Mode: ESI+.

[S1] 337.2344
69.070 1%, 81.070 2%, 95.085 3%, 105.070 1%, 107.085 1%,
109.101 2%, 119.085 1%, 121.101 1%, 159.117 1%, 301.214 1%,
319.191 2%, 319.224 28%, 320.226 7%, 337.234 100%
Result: Likely formula C18H34O4 ([M+Na]+, ion C18H34NaO4+). RT = 252 s.
Peak formulas, by exact mass: m/z 337.234 precursor; m/z 319.224 C18H32NaO3+ (H2O lost); m/z 159.117 C12H15+; m/z 121.101 C9H13+; m/z 119.085 C9H11+; m/z 109.101 C8H13+; m/z 107.085 C8H11+; m/z 105.070 C8H9+; m/z 95.085 C7H11+; m/z 81.070 C6H9+; m/z 69.070 C5H9+

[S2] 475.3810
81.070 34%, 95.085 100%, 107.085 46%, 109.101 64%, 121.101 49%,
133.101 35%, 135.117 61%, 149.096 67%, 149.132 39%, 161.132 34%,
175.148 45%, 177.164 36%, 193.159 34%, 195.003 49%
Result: The ion is C30H51O4+. Likely class: Prenol lipids. RT = 308 s.
Peak formulas, by exact mass: m/z 193.159 C13H21O+; m/z 177.164 C13H21+; m/z 175.148 C13H19+; m/z 161.132 C12H17+; m/z 149.132 C11H17+; m/z 149.096 C10H13O+; m/z 135.117 C10H15+; m/z 133.101 C10H13+; m/z 121.101 C9H13+; m/z 109.101 C8H13+; m/z 107.085 C8H11+; m/z 95.085 C7H11+; m/z 81.070 C6H9+

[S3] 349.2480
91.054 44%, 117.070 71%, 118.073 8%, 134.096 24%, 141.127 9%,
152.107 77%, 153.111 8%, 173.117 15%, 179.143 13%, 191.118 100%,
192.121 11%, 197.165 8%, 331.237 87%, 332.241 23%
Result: Likely formula C20H32N2O3 ([M+H]+, ion C20H33N2O3+). RT = 275 s.
Peak formulas, by exact mass: m/z 331.237 C20H31N2O2+ (H2O lost); m/z 197.165 C11H21N2O+; m/z 191.118 C11H15N2O+; m/z 179.143 C12H19O+; m/z 173.117 C9H17O3+; m/z 152.107 C9H14NO+; m/z 141.127 C9H17O+; m/z 134.096 C9H12N+; m/z 117.070 C9H9+; m/z 91.054 C7H7+
Chance of each structure for C20H32N2O3 [M+H]+: CCCCCCCCC(=O)NCC(=O)NC(CO)Cc1ccccc1 (in silico), p=0.15; none of these, p=0.85

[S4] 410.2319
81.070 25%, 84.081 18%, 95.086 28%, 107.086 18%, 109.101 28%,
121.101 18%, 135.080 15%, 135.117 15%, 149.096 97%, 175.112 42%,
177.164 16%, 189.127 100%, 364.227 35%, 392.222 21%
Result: The ion is C25H32NO4+. RT = 307 s.
Peak formulas, by exact mass: m/z 392.222 C25H30NO3+ (H2O lost); m/z 364.227 C24H30NO2+ (CH2O2 lost); m/z 189.127 C13H17O+; m/z 177.164 C13H21+; m/z 175.112 C12H15O+; m/z 149.096 C10H13O+; m/z 135.117 C10H15+; m/z 135.080 C9H11O+; m/z 121.101 C9H13+; m/z 109.101 C8H13+; m/z 107.086 C8H11+; m/z 95.086 C7H11+; m/z 84.081 C5H10N+; m/z 81.070 C6H9+

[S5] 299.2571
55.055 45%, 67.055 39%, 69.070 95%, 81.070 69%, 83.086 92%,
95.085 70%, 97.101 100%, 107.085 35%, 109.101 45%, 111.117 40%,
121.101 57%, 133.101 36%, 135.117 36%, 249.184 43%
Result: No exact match. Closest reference: FA 18:2 ([M+H]+ 281.2475), shifted by +18.0106 (+H2O). Ion formula C18H35O3+. Likely change: water added: a hydrated form, or a less dehydrated ion of the same compound. The link is tentative. RT = 270 s.
Peak formulas, by exact mass: m/z 135.117 C10H15+; m/z 133.101 C10H13+; m/z 121.101 C9H13+; m/z 111.117 C8H15+; m/z 109.101 C8H13+; m/z 107.085 C8H11+; m/z 97.101 C7H13+; m/z 95.085 C7H11+; m/z 83.086 C6H11+; m/z 81.070 C6H9+; m/z 69.070 C5H9+; m/z 67.055 C5H7+

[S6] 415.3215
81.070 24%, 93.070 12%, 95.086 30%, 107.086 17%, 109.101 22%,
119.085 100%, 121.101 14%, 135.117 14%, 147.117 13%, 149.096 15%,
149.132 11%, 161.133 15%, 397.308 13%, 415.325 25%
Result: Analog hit: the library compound | CCOC(=O)CCC(C)C1CCC2C3CCC4CC(O)CCC4(C)C3CC(O)C12C | [M+H-H2O]+ | delta +12.0000 | +C. That gives C27H43O3+. The link is tentative. RT = 294 s.
Peak formulas, by exact mass: m/z 415.325 precursor; m/z 397.308 C27H41O2+ (H2O lost); m/z 161.133 C12H17+; m/z 149.132 C11H17+; m/z 149.096 C10H13O+; m/z 147.117 C11H15+; m/z 135.117 C10H15+; m/z 121.101 C9H13+; m/z 119.085 C9H11+; m/z 109.101 C8H13+; m/z 107.086 C8H11+; m/z 95.086 C7H11+; m/z 93.070 C7H9+; m/z 81.070 C6H9+

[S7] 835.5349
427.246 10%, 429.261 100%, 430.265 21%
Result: The ion is C48H76NaO10+. RT = 241 s

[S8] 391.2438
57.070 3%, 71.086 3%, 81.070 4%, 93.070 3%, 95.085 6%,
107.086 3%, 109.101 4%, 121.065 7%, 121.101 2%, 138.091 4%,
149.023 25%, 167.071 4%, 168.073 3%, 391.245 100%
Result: Likely formula C21H36O5 ([M+Na]+, ion C21H36NaO5+). RT = 303 s.
Peak formulas, by exact mass: m/z 391.245 precursor; m/z 167.071 C9H11O3+; m/z 149.023 C8H5O3+; m/z 121.101 C9H13+; m/z 121.065 C8H9O+; m/z 109.101 C8H13+; m/z 107.086 C8H11+; m/z 95.085 C7H11+; m/z 93.070 C7H9+; m/z 81.070 C6H9+; m/z 71.086 C5H11+; m/z 57.070 C4H9+

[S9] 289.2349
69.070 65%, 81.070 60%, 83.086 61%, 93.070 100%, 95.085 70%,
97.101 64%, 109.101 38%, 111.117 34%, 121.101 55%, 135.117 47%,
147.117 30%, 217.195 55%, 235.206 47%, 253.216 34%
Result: Likely formula C16H32O4 ([M+H]+, ion C16H33O4+). RT = 235 s.
Peak formulas, by exact mass: m/z 253.216 C16H29O2+ (2 H2O lost); m/z 235.206 C16H27O+ (3 H2O lost); m/z 217.195 C16H25+ (H8O4 lost); m/z 147.117 C11H15+; m/z 135.117 C10H15+; m/z 121.101 C9H13+; m/z 111.117 C8H15+; m/z 109.101 C8H13+; m/z 97.101 C7H13+; m/z 95.085 C7H11+; m/z 93.070 C7H9+; m/z 83.086 C6H11+; m/z 81.070 C6H9+; m/z 69.070 C5H9+

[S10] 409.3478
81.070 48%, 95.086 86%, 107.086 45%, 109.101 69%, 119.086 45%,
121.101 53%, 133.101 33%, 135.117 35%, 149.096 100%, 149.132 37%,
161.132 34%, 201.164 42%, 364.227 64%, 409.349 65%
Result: The ion is best explained as C29H45O+. RT = 304 s.
Peak formulas, by exact mass: m/z 409.349 precursor; m/z 201.164 C15H21+; m/z 161.132 C12H17+; m/z 149.132 C11H17+; m/z 149.096 C10H13O+; m/z 135.117 C10H15+; m/z 133.101 C10H13+; m/z 121.101 C9H13+; m/z 119.086 C9H11+; m/z 109.101 C8H13+; m/z 107.086 C8H11+; m/z 95.086 C7H11+; m/z 81.070 C6H9+

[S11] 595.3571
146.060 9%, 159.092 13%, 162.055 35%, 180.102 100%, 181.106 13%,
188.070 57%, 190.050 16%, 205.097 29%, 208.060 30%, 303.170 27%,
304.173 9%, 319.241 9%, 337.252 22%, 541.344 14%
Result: Unknown. RT = 272 s

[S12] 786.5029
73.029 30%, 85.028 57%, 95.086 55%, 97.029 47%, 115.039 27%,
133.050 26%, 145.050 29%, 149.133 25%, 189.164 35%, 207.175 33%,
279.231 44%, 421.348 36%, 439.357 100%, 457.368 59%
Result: Likely formula C41H68O13 ([M+NH4]+, ion C41H72NO13+). RT = 249 s.
Peak formulas, by exact mass: m/z 457.368 C30H49O3+; m/z 439.357 C30H47O2+; m/z 421.348 C30H45O+; m/z 279.231 C18H31O2+; m/z 207.175 C14H23O+; m/z 189.164 C14H21+; m/z 149.133 C11H17+; m/z 145.050 C6H9O4+; m/z 133.050 C5H9O4+; m/z 115.039 C5H7O3+; m/z 97.029 C5H5O2+; m/z 95.086 C7H11+; m/z 85.028 C4H5O2+; m/z 73.029 C3H5O2+

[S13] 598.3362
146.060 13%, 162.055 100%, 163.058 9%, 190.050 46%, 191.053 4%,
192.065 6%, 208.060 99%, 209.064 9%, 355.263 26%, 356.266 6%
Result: Unassigned. RT = 289 s

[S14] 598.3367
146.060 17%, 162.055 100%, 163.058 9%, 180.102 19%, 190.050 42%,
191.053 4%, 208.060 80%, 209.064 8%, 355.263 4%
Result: No confident match or formula. RT = 271 s

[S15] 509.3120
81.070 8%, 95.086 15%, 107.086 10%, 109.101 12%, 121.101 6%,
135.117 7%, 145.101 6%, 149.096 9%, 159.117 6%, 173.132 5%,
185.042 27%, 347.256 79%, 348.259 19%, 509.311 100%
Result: Likely formula C26H46O8 ([M+Na]+, ion C26H46NaO8+). RT = 252 s.
Peak formulas, by exact mass: m/z 509.311 precursor; m/z 347.256 C20H36NaO3+; m/z 185.042 C6H10NaO5+; m/z 173.132 C13H17+; m/z 159.117 C12H15+; m/z 149.096 C10H13O+; m/z 145.101 C11H13+; m/z 135.117 C10H15+; m/z 121.101 C9H13+; m/z 109.101 C8H13+; m/z 107.086 C8H11+; m/z 95.086 C7H11+; m/z 81.070 C6H9+

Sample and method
Organism or sample type: Mus musculus
Instrument: Q Exactive
Preparation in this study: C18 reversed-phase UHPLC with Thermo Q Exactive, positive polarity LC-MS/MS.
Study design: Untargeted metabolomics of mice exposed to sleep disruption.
Strain: C57BL/6N
Treatment: sleep disruption (group not specified)
Method: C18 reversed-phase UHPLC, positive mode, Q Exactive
Project: ONR MouseStudy
Tags: Sleep disruption
